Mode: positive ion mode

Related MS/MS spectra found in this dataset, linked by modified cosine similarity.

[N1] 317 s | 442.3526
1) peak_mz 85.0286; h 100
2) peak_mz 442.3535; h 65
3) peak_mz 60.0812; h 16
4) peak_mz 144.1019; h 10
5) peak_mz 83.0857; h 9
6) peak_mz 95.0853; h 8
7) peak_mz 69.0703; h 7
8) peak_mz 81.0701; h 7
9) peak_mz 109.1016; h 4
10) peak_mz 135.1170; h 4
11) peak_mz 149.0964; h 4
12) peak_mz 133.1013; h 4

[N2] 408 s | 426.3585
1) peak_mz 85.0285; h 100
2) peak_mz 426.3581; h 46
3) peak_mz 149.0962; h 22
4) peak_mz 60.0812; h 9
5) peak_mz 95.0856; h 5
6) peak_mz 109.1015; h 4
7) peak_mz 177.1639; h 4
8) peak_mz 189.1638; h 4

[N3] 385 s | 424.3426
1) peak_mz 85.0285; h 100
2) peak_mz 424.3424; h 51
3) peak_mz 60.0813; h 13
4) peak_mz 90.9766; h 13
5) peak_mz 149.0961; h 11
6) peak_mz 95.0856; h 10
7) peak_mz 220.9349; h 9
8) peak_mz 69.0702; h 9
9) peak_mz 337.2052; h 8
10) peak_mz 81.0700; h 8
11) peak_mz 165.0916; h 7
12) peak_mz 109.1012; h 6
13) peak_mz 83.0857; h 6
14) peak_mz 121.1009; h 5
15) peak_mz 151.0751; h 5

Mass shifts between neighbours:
N1 vs N2: delta m/z 15.9941, +O
N1 vs N3: delta m/z 18.0100, +H2O

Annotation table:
N1: CAR 18:1;O, C25H47NO5, [M+H]+; acylcarnitine by its class-specific fragments.
N2: Fragments are those of a acylcarnitine. Mass fits CAR 18:1, C25H47NO4, as [M+H]+.
N3: Composition C25H46NO4+; not identified further. Class: Fatty Acyls.
